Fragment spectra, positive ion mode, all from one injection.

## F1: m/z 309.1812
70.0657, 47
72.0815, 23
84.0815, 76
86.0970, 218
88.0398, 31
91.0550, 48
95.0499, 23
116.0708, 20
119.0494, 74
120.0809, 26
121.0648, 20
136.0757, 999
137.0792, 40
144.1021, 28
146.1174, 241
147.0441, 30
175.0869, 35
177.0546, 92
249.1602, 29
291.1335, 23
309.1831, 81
Main product ions: 146.1174 C7H16NO2+, 136.0757 C8H10NO+, 86.0970 C5H12N+, 84.0815 C5H10N+. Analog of H-Tyr-Leu-OH (CC(C)CC(NC(=O)C(N)Cc1ccc(O)cc1)C(=O)O); mass difference +14.0157, +CH2. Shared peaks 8, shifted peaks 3. Formula C16H24N2O4, [M+H]+. Reads as one more CH2 (methylated form or homolog). The formula is firmer than the structure. Observed at 2.9 min.

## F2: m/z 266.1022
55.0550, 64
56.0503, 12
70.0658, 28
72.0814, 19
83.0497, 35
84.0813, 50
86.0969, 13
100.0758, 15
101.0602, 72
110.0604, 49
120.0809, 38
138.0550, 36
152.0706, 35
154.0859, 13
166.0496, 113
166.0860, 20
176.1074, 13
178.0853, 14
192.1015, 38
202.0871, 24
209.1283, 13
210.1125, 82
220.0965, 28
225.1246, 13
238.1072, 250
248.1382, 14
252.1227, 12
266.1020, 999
Fragments: 238.1072 C12H16NO4+, 210.1125 C11H16NO3+, 166.0496 C8H8NO3+. Ion formula C13H16NO5+; adduct and structure open. Observed at 2.9 min.

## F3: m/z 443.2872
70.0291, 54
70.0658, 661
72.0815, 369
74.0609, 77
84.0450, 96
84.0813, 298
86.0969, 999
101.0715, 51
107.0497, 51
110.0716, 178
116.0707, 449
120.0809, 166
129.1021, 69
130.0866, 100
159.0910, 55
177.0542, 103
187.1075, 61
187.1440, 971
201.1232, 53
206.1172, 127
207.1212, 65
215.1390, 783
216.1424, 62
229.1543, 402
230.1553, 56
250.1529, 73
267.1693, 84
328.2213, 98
Peaks explained: 229.1543 C11H21N2O3+, 215.1390 C10H19N2O3+, 187.1440 C9H19N2O2+, 116.0707 C5H10NO2+, 86.0969 C5H12N+, 70.0658 C4H8N+. C21H39N4O6+; most likely C21H38N4O6 as [M+H]+. No structure assigned. Observed at 2.9 min.
Possible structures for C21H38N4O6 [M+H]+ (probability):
  CCC(C)C(NC(=O)C(N)C(C)O)C(=O)NC(C(=O)N1CCCC1C(=O)O)C(C)CC (in silico): 0.07
  CCC(C)C(NC(=O)C(N)C(C)O)C(=O)NC(CC(C)C)C(=O)N1CCCC1C(=O)O (in silico): 0.04
  not listed: 0.89

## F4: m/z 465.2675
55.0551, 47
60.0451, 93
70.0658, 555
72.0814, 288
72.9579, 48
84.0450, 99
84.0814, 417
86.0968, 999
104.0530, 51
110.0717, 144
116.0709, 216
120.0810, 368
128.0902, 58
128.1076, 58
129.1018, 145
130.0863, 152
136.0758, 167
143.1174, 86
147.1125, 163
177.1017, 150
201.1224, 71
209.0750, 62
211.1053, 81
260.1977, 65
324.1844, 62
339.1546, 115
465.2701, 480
C21H38N4NaO6+; most likely C21H38N4O6 as [M+Na]+. No structure assigned. This ion alone may not settle the call. Observed at 2.9 min.

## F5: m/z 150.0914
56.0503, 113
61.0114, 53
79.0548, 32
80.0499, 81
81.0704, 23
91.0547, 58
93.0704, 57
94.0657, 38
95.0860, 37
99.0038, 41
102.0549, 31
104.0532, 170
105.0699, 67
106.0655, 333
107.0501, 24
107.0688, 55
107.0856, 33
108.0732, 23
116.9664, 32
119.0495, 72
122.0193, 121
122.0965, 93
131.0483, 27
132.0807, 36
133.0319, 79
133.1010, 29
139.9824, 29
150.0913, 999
Fragment formulas: 122.0965 C8H12N+, 106.0655 C7H8N+, 56.0503 C3H6N+. Ion formula C9H12NO+; adduct and structure open. Observed at 2.9 min.

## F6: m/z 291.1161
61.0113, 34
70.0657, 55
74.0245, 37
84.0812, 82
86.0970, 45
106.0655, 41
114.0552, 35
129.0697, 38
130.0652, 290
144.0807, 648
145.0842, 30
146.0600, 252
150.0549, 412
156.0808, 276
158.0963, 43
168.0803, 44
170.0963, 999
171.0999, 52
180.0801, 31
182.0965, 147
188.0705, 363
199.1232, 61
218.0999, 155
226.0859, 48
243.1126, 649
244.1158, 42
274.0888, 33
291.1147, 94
Peaks explained: 243.1126 C14H15N2O2+, 170.0963 C12H12N+, 144.0807 C10H10N+. C15H19N2O2S+; most likely C15H18N2O2S as [M+H]+. No structure assigned. Observed at 2.9 min.
Possible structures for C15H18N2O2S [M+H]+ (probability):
  CSCCC1NC(C(=O)O)Cc2c1[nH]c1ccccc21 (in silico): 0.19
  not listed: 0.81

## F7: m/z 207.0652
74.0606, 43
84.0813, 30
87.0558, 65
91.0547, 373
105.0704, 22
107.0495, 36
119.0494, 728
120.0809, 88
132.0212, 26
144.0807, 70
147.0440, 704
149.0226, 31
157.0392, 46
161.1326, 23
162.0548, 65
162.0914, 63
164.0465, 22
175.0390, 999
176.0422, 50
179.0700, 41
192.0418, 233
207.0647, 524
Fragments: 175.0390 C10H7O3+, 147.0440 C9H7O2+, 119.0494 C8H7O+. [M+H-H2O]+ of Sinapic acid (C11H12O5); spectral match. COc1cc(C=CC(=O)O)cc(OC)c1O. (Cinnamic acids and derivatives). Observed at 2.9 min.

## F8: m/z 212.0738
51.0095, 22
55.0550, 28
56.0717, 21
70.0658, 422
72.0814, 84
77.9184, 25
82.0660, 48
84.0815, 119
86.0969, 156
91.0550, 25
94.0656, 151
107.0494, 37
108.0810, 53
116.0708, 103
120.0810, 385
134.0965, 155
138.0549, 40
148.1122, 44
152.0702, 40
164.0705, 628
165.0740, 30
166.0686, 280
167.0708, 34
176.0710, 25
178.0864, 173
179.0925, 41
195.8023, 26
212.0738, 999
Peaks explained: 178.0864 C10H12NO2+, 166.0686 C9H12NS+, 164.0705 C9H10NO2+, 134.0965 C9H12N+, 120.0810 C8H10N+, 70.0658 C4H8N+. Tentative composition C10H14NO2S+. Observed at 2.9 min.

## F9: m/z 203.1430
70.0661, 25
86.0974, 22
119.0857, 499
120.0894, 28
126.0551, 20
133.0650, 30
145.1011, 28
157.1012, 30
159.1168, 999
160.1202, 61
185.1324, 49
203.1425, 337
Assigned ions: 185.1324 C14H17+, 159.1168 C12H15+, 119.0857 C9H11+. Ion formula C14H19O+; adduct and structure open. Observed at 3.0 min.

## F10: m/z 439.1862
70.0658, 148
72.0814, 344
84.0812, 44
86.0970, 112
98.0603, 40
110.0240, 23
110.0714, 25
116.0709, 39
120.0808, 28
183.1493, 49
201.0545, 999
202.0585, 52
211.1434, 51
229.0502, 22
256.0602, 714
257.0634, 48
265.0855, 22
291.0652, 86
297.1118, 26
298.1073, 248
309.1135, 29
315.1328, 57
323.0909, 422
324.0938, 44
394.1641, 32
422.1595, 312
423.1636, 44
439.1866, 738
Peaks explained: 323.0909 C19H15O5+, 256.0602 C14H10NO4+, 201.0545 C12H9O3+, 72.0814 C4H10N+. Tentative composition C24H27N2O6+. Observed at 3.0 min.

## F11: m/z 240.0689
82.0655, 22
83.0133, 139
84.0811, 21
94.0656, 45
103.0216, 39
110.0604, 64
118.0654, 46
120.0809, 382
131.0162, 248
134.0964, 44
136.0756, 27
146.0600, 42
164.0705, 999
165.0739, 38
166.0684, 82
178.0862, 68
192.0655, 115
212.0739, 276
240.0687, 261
Peaks explained: 212.0739 C10H14NO2S+, 164.0705 C9H10NO2+, 120.0809 C8H10N+. Tentative composition C11H14NO3S+. Observed at 3.0 min.
Possible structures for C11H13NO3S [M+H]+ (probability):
  CSCCC1C(=O)OCc2ccc(C=O)n21: 0.10
  not listed: 0.90

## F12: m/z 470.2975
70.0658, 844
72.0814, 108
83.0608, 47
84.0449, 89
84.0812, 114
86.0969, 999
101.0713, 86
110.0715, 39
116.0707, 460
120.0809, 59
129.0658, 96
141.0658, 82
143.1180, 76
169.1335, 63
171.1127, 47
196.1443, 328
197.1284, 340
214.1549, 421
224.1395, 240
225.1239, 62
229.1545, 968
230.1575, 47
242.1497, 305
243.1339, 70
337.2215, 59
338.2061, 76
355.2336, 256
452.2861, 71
Peaks explained: 229.1545 C11H21N2O3+, 86.0969 C5H12N+, 70.0658 C4H8N+. C22H40N5O6+; most likely C22H39N5O6 as [M+H]+. No structure assigned. Observed at 3.0 min.
Possible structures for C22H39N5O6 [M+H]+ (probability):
  Gln-Leu-Leu-Pro, CC(C)CC(NC(=O)C(N)CCC(N)=O)C(=O)NC(CC(C)C)C(=O)N1CCCC1C(=O)O: 0.08
  CCC(C)C(NC(=O)C(N)CCC(N)=O)C(=O)NC(CC(C)C)C(=O)N1CCCC1C(=O)O (in silico): 0.05
  not listed: 0.87

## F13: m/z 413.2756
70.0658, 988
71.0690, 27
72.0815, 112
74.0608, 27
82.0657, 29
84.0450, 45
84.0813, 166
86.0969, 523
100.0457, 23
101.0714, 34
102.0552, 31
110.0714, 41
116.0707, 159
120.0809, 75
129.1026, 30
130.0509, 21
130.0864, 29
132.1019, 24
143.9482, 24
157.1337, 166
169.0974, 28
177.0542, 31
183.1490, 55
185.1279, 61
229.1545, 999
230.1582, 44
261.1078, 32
C20H37N4O5+; most likely C20H36N4O5 as [M+H]+. No structure assigned. Likely class: Polypeptides. Observed at 3.0 min.

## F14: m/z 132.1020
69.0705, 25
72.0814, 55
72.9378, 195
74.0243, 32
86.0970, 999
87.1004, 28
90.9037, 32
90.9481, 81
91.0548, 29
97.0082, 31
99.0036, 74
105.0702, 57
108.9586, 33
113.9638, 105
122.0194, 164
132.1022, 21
Main product ions: 86.0970 C5H12N+, 72.0814 C4H10N+. C6H14NO2+; most likely C6H13NO2 as [M+H]+. No structure assigned. Likely class: Carboxylic acids and derivatives. Observed at 3.0 min.
Possible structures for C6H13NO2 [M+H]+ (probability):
  Leucine, CC(C)CC(N)C(=O)O: 0.29
  Isoleucine, CCC(C)C(N)C(=O)O: 0.12
  Norleucine, CCCCC(N)C(=O)O: 0.05
  not listed: 0.54

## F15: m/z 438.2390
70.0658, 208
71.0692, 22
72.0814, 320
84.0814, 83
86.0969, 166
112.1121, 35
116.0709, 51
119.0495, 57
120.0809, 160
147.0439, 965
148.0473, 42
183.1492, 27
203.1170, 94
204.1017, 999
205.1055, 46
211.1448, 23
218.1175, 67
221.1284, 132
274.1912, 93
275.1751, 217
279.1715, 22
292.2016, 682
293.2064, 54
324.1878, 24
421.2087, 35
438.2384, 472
Fragments: 292.2016 C16H26N3O2+, 204.1017 C12H14NO2+, 147.0439 C9H7O2+, 72.0814 C4H10N+. Tentative: Dicoumaroyl Spermidine (C25H31N3O4, [M+H]+), O=C(C=Cc1ccc(O)cc1)NCCCCNCCCNC(=O)C=Cc1ccc(O)cc1, or a close isomer. Class: Benzenoids / Benzene and substituted derivatives. Observed at 3.0 min.

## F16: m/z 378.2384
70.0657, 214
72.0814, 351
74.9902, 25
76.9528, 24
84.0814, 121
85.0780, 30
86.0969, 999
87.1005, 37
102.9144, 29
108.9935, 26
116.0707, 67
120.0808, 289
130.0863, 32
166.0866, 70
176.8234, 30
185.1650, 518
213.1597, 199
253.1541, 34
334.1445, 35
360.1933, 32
Fragments: 213.1597 C11H21N2O2+, 185.1650 C10H21N2O+, 120.0808 C8H10N+, 86.0969 C5H12N+, 72.0814 C4H10N+, 70.0657 C4H8N+. C20H32N3O4+; most likely C20H31N3O4 as [M+H]+. No structure assigned. Likely class: Polypeptides. Observed at 3.1 min.
Possible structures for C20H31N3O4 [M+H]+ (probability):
  Ile-Val-Phe, CCC(C)C(N)C(=O)NC(C(=O)NC(Cc1ccccc1)C(=O)O)C(C)C: 0.44
  Leu-Val-Phe, CC(C)CC(N)C(=O)NC(C(=O)NC(Cc1ccccc1)C(=O)O)C(C)C: 0.04
  Val-Ile-Phe, CCC(C)C(NC(=O)C(N)C(C)C)C(=O)NC(Cc1ccccc1)C(=O)O: 0.03
  not listed: 0.49

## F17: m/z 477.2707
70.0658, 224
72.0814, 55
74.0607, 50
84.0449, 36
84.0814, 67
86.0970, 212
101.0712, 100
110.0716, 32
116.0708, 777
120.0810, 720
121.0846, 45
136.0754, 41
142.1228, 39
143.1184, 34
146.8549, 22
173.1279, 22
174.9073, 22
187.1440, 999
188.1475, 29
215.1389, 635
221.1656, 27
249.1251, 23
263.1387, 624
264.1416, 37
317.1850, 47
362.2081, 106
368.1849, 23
Peaks explained: 187.1440 C9H19N2O2+, 116.0708 C5H10NO2+. C24H37N4O6+; most likely C24H36N4O6 as [M+H]+. No structure assigned. Likely class: Polypeptides. Observed at 3.1 min.
Possible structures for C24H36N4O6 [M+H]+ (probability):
  CCC(C)C(NC(=O)C(N)C(C)O)C(=O)NC(Cc1ccccc1)C(=O)N1CCCC1C(=O)O (in silico): 0.19
  CC(C)CC(NC(=O)C(N)C(C)O)C(=O)NC(Cc1ccccc1)C(=O)N1CCCC1C(=O)O (in silico): 0.03
  not listed: 0.78

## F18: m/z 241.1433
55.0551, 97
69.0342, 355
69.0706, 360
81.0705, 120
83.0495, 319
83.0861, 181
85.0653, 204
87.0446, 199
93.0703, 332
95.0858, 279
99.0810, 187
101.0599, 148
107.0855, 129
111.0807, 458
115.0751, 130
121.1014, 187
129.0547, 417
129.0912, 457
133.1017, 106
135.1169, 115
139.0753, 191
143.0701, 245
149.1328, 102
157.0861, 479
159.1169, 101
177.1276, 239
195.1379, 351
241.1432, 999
Fragment formulas: 157.0861 C8H13O3+, 129.0912 C7H13O2+, 129.0547 C6H9O3+, 111.0807 C7H11O+, 69.0706 C5H9+, 69.0342 C4H5O+. Formula C13H20O4 ([M+H]+), rings plus double bonds: 4. No structure assigned. Observed at 3.1 min.

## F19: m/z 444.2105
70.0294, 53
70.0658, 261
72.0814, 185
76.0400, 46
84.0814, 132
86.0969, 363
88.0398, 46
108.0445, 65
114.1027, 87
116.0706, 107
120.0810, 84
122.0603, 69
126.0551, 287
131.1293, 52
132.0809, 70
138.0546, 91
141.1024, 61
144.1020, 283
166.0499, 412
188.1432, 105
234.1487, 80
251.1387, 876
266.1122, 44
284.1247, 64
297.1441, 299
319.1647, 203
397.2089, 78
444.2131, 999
Peaks explained: 251.1387 C13H19N2O3+, 166.0499 C8H8NO3+. C23H30N3O6+; most likely C23H29N3O6 as [M+H]+. No structure assigned. Likely class: Carboxylic acids and derivatives. Observed at 3.1 min.

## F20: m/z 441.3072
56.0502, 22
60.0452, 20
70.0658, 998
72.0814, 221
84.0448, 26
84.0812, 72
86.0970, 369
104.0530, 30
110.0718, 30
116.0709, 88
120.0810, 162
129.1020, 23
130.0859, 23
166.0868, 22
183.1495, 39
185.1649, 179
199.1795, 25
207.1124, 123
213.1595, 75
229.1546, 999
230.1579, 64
Peaks explained: 229.1546 C11H21N2O3+, 86.0970 C5H12N+, 70.0658 C4H8N+. C22H41N4O5+; most likely C22H40N4O5 as [M+H]+. No structure assigned. Likely class: Polypeptides. Observed at 3.1 min.

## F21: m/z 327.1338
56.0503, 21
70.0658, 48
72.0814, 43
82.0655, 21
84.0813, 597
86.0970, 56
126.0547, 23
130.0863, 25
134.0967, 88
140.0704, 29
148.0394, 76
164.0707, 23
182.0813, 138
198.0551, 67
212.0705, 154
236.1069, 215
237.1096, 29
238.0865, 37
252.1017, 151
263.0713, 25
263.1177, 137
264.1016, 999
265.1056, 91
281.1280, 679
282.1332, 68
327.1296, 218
Peaks explained: 281.1280 C17H17N2O2+, 264.1016 C17H14NO2+, 252.1017 C16H14NO2+, 236.1069 C16H14NO+, 212.0705 C13H10NO2+, 84.0813 C5H10N+. C18H19N2O4+; most likely C18H18N2O4 as [M+H]+. No structure assigned. Observed at 3.1 min.
Possible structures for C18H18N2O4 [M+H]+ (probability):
  NC(CCCCN1C(=O)c2cccc3cccc(c23)C1=O)C(=O)O (in silico): 0.18
  not listed: 0.82

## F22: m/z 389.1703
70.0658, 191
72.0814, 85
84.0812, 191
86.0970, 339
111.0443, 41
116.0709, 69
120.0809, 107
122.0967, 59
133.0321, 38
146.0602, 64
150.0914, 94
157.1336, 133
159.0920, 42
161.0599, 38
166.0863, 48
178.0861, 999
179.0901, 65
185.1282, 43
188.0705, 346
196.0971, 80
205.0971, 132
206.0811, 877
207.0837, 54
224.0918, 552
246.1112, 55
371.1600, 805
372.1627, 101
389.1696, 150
Fragment formulas: 206.0811 C11H12NO3+, 178.0861 C10H12NO2+. Ion formula C20H25N2O6+; adduct and structure open. Likely class: Carboxylic acids and derivatives. Observed at 3.1 min.

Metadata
Source: Rattus norvegicus
Instrument: Q Exactive
Preparation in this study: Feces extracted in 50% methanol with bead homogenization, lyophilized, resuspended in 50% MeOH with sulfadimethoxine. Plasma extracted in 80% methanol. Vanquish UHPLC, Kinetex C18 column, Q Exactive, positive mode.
Sample: time: time point 1; extract: methanol-water methanol-water (1:1); method: C18 reverse phase, positive mode, Q Exactive; treatment: prebiotic diet (GOS and polydextrose); material: feces; strain: Sprague Dawley; latitude and longitude as deposited: 42.06 N, 87.67 W
Study: ONR Primary - Stool and Plasma
Tags: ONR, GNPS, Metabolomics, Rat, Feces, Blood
